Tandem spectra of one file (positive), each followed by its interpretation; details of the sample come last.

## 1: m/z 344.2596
msms = [(124.0759,999,"C7H10NO+"),(125.0790,83),(135.1184,43),(138.0905,90),(150.0912,60,"C9H12NO+"),(152.0705,58,"C8H10NO2+"),(164.1097,80),(188.1075,63,"C12H14NO+"),(191.0715,52),(202.1234,70,"C13H16NO+"),(206.1176,54,"C12H16NO2+"),(316.2644,150,"C21H34NO+ (loss of CO)"),(326.2477,127,"C22H32NO+ (loss of H2O)"),(344.2591,450,"precursor")]
Result: The ion is C22H34NO2+. Confidence 0.98. It comes off at 388 s.
Structure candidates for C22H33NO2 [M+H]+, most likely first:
CN1C(=O)C=CC2(C)C3CCC4(C)C(CCC45CCCO5)C3CCC12: 0.10
CC(=O)C1C(C)CC2C3CCC4N(C)C(=O)C=CC4(C)C3CCC21C: 0.08
C=CCC1CC2C3CCC4N(C)C(=O)C=CC4(C)C3CCC2(C)C1O: 0.07
CN1C(=O)C=CC2(C)C3CCC4(C)C(OC5CC5)CCC4C3CCC12: 0.07
CC(C)=C1CC2C3CCC4N(C)C(=O)C=CC4(C)C3CCC2(C)C1O: 0.06
something else: 0.62

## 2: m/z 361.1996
msms = [(116.9858,71),(131.0467,48,"C7H8NaO+"),(137.0594,455),(138.0648,115),(145.0279,48,"C9H5O2+"),(163.0749,107,"C10H11O2+"),(177.0540,129),(196.0998,91),(203.0676,55,"C10H12NaO3+"),(253.0379,58),(296.2243,57),(297.0651,57),(301.1795,100),(361.1997,999,"precursor")]
Result: C19H30NaO5+; most likely C19H30O5 as [M+Na]+. No structure assigned. Confidence 0.94. It comes off at 375 s.

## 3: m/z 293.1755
msms = [(103.0547,62,"C8H7+"),(117.0699,25),(122.0373,63),(131.0493,231,"C9H7O+"),(137.0602,999),(138.0635,81),(145.0288,62,"C9H5O2+"),(145.0649,70,"C10H9O+"),(149.0602,26),(159.0803,22),(163.0757,185,"C10H11O2+"),(177.0551,68,"C10H9O3+"),(177.0912,44,"C11H13O2+"),(191.1064,25)]
Result: The ion is C17H25O4+. Confidence 1.00. It comes off at 382 s.

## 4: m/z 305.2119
msms = [(115.0546,55,"C9H7+"),(117.0704,267,"C9H9+"),(122.0365,26),(137.0600,534),(138.0636,41),(143.0493,60,"C10H7O+"),(145.0651,999,"C10H9O+"),(146.0688,98),(162.0678,304,"C10H10O2+•"),(163.0732,51),(175.0758,63,"C11H11O2+"),(177.0914,917,"C11H13O2+"),(178.0949,93),(189.0916,42,"C12H13O2+")]
Result: The ion is C19H29O3+. Class: Phenols. Confidence 1.00. It comes off at 394 s.

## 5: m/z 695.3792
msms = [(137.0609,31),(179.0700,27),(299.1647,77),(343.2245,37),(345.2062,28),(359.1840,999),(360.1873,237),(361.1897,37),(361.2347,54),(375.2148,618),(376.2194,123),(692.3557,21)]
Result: No annotation. It comes off at 398 s.

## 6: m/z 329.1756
msms = [(91.0544,47,"C7H7+"),(93.0706,182,"C7H9+"),(107.0861,237,"C8H11+"),(117.0339,141,"C8H5O+"),(118.0368,21),(135.1173,153,"C10H15+"),(145.0286,757,"C9H5O2+"),(146.0324,70),(149.0597,158,"C9H9O2+"),(151.0754,32),(177.0549,999,"C10H9O3+"),(178.0580,78)]
Result: The ion is C20H25O4+. Confidence 0.99. It comes off at 365 s.

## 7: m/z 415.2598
msms = [(149.1328,175,"C11H17+"),(151.0875,540,"C8H11N2O+"),(153.0543,192,"C8H9O3+"),(178.0498,385,"C9H8NO3+"),(189.1642,215,"C14H21+"),(195.0767,999,"C9H11N2O3+"),(215.1802,252,"C16H23+"),(221.0920,313,"C11H13N2O3+"),(235.1093,258,"C12H15N2O3+"),(259.1081,289,"C14H15N2O3+"),(261.1237,182,"C14H17N2O3+"),(273.1253,367,"C15H17N2O3+"),(397.2498,434,"C24H33N2O3+ (loss of H2O)"),(415.2581,175,"precursor")]
Result: Tentative composition C24H35N2O4+. Confidence 0.65. It comes off at 393 s.

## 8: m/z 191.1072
msms = [(105.0717,105),(115.0543,103,"C9H7+ (loss of C3H8O2)"),(117.0693,277,"C9H9+ (loss of C3H6O2)"),(129.0699,170,"C10H9+ (loss of C2H6O2)"),(133.0650,318,"C9H9O+ (loss of C3H6O)"),(144.0582,133,"C10H8O+•"),(145.0652,870,"C10H9O+ (loss of C2H6O)"),(147.0804,235,"C10H11O+ (loss of C2H4O)"),(151.0750,272,"C9H11O2+ (loss of C3H4)"),(159.0805,299,"C11H11O+ (loss of CH4O)"),(160.0883,999,"C11H12O+•"),(161.0600,565,"C10H9O2+ (loss of C2H6)"),(176.0835,320,"C11H12O2+•"),(191.1077,382,"precursor")]
Result: The ion is C12H15O2+. Confidence 1.00. It comes off at 373 s.

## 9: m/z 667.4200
msms = [(137.0600,63),(269.0700,26),(278.1354,43),(342.1960,184),(342.6980,80),(343.1985,23),(345.2045,999,"C19H30NaO4+"),(346.2077,219),(347.2107,24)]
Result: The ion is C38H60NaO8+. Class: Phenols. Confidence 1.00. It comes off at 395 s.

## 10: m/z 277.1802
msms = [(103.0553,59,"C8H7+"),(115.0554,66,"C9H7+"),(117.0706,341,"C9H9+"),(122.0380,85),(131.0491,315,"C9H7O+"),(137.0599,978),(138.0634,125),(143.0483,90),(145.0648,999,"C10H9O+"),(146.0685,98),(162.0687,241,"C10H10O2+•"),(163.0760,271,"C10H11O2+"),(177.0918,870,"C11H13O2+"),(178.0954,69)]
Result: Putatively 6-Gingerol (C17H26O4, [M+H-H2O]+): CCCCCC(O)CC(=O)CCc1ccc(O)c(OC)c1. It comes off at 392 s.

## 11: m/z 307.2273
msms = [(103.0555,74,"C8H7+"),(117.0701,57,"C9H9+"),(122.0368,55),(131.0490,332,"C9H7O+"),(133.1007,42,"C10H13+"),(137.0599,999),(138.0638,136),(145.0296,55),(145.0647,137,"C10H9O+"),(146.0691,37),(163.0756,280,"C10H11O2+"),(177.0563,43),(177.0919,137,"C11H13O2+"),(189.0923,45)]
Result: The ion is C19H31O3+. Confidence 0.99. It comes off at 387 s.

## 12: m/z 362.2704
msms = [(109.1023,95,"C8H13+"),(124.0760,999,"C7H10NO+"),(140.0696,113),(149.1340,115),(150.0911,135,"C9H12NO+"),(164.1073,102,"C10H14NO+"),(188.1078,166,"C12H14NO+"),(189.1648,103,"C14H21+"),(202.1217,171),(206.1193,184),(215.1805,106,"C16H23+"),(316.2664,108),(326.2495,241,"C22H32NO+ (loss of 2 H2O)"),(344.2601,423,"C22H34NO2+ (loss of H2O)")]
Result: The ion is C22H36NO3+. Confidence 1.00. It comes off at 389 s.

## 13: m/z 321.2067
msms = [(103.0547,46,"C8H7+"),(117.0701,26),(122.0369,30),(131.0494,238,"C9H7O+"),(137.0600,999),(138.0633,79),(145.0649,72,"C10H9O+"),(163.0759,238,"C10H11O2+"),(164.0793,29),(177.0918,69,"C11H13O2+")]
Result: The ion is C19H29O4+. Confidence 1.00. It comes off at 376 s.

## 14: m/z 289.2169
msms = [(103.0548,244,"C8H7+"),(117.0706,230,"C9H9+"),(131.0493,770,"C9H7O+"),(131.0859,91,"C10H11+"),(137.0598,886),(145.0649,633,"C10H9O+"),(151.0761,87,"C9H11O2+"),(159.0806,111,"C11H11O+"),(163.0758,999,"C10H11O2+"),(164.0790,102),(177.0556,117),(177.0917,526,"C11H13O2+"),(191.1076,99,"C12H15O2+ (loss of C7H14)"),(289.2171,87,"precursor")]
Result: The ion is C19H29O2+. Confidence 1.00. It comes off at 386 s.

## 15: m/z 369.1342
msms = [(117.0340,102,"C8H5O+"),(136.0524,61),(137.0598,100),(145.0287,612,"C9H5O2+"),(146.0330,74),(149.0601,103,"C9H9O2+"),(151.0754,67,"C9H11O2+"),(161.0598,180,"C10H9O2+"),(177.0550,999,"C10H9O3+"),(178.0588,107),(219.0655,43,"C12H11O4+"),(225.0917,62,"C15H13O2+"),(253.0862,176,"C16H13O3+"),(285.1125,205,"C17H17O4+ (loss of C4H4O2)")]
Result: C21H20O6, seen as [M+H]+. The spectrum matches curcumin, COc1cc(C=CC(=O)CC(=O)C=Cc2ccc(O)c(OC)c2)ccc1O (MSI level 2). The isomer COc1cc(C=CC(=O)C=C(O)C=Cc2ccc(O)c(OC)c2)ccc1O fits about as well. It comes off at 369 s.

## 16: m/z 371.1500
msms = [(119.0866,89,"C9H11+"),(137.0597,999),(138.0626,86),(145.1018,99,"C11H13+"),(152.0705,99),(159.1171,214,"C12H15+"),(168.0658,186),(177.0544,423,"C10H9O3+"),(179.0700,124,"C10H11O3+"),(215.1796,751),(216.1820,175),(232.0973,140),(246.1135,285),(260.1263,105)]
Result: The ion is C21H23O6+. Confidence 0.91. It comes off at 392 s.

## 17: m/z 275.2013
msms = [(137.0597,103),(145.0651,120,"C10H9O+"),(146.0732,383,"C10H10O+•"),(147.0793,109),(151.0758,837,"C9H11O2+"),(159.0808,110,"C11H11O+"),(160.0885,244,"C11H12O+•"),(162.0671,86),(176.0840,112,"C11H12O2+•"),(177.0914,999,"C11H13O2+ (loss of C7H14)"),(178.0950,105),(189.0916,107,"C12H13O2+ (loss of C6H14)"),(191.1068,524,"C12H15O2+ (loss of C6H12)"),(205.1234,112,"C13H17O2+ (loss of C5H10)")]
Result: The ion is C18H27O2+. Confidence 0.99. It comes off at 401 s.
Structure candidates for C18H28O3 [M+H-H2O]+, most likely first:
CCCCCCCC(O)C=Cc1ccc(OC)c(OC)c1 (in silico): 0.10
something else: 0.90

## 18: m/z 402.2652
msms = [(136.0770,55,"C8H10NO+"),(138.0554,411,"C7H8NO2+"),(164.0717,155,"C9H10NO2+"),(182.0816,999,"C9H12NO3+"),(183.0843,105),(189.1649,46,"C14H21+"),(196.0971,61,"C10H14NO3+"),(356.2588,85,"C23H34NO2+ (loss of CH2O2)"),(366.2430,154,"C24H32NO2+ (loss of 2 H2O)"),(374.2704,118,"C23H36NO3+ (loss of CO)"),(384.2550,182,"C24H34NO3+ (loss of H2O)"),(385.2585,42),(400.3224,78),(402.2650,223,"precursor")]
Result: C24H36NO4+; most likely C24H35NO4 as [M+H]+. No structure assigned. Confidence 0.94. It comes off at 373 s.

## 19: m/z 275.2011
msms = [(115.0536,50,"C9H7+"),(117.0699,210,"C9H9+"),(137.0602,128),(145.0649,605,"C10H9O+"),(146.0717,229),(151.0758,422,"C9H11O2+"),(159.0818,50,"C11H11O+"),(160.0884,141,"C11H12O+•"),(162.0671,247,"C10H10O2+•"),(175.0776,51),(177.0915,999,"C11H13O2+ (loss of C7H14)"),(178.0941,76),(189.0895,48),(191.1061,285)]
Result: The ion is C18H27O2+. Confidence 0.99. It comes off at 366 s.
Structure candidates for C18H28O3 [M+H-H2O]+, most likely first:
CCCCCCCC(O)C=Cc1ccc(OC)c(OC)c1 (in silico): 0.10
something else: 0.90

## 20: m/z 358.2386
msms = [(110.0604,55,"C6H8NO+"),(123.1164,40),(124.0749,90),(133.0646,41,"C9H9O+"),(135.1176,48,"C10H15+"),(137.0595,134),(138.0551,999,"C7H8NO2+"),(139.0576,69),(152.0711,108,"C8H10NO2+"),(178.0866,44,"C10H12NO2+"),(215.1818,49),(312.2328,100,"C21H30NO+ (loss of CH2O2)"),(330.2420,114),(358.2398,178,"precursor")]
Result: C22H32NO3+; most likely C22H31NO3 as [M+H]+. No structure assigned. Confidence 0.82. It comes off at 389 s.

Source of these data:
Source given for the study: food metagenome
MS platform: maXis
Preparation in this study: Standard ethanol extraction; C18 reversed-phase UHPLC; Bruker maXis Impact Q-TOF, positive polarity LC-MS/MS.
Run details: material: raw ginger; extract: ethanol; method: C18 RP-UHPLC, positive mode LC-MS/MS, Bruker maXis Impact
Dataset: GFOP - Food - Plate2 fruit vegetable
Tags: Global FoodOmics, GFOP, Food, fruit, vegetable, microbiome
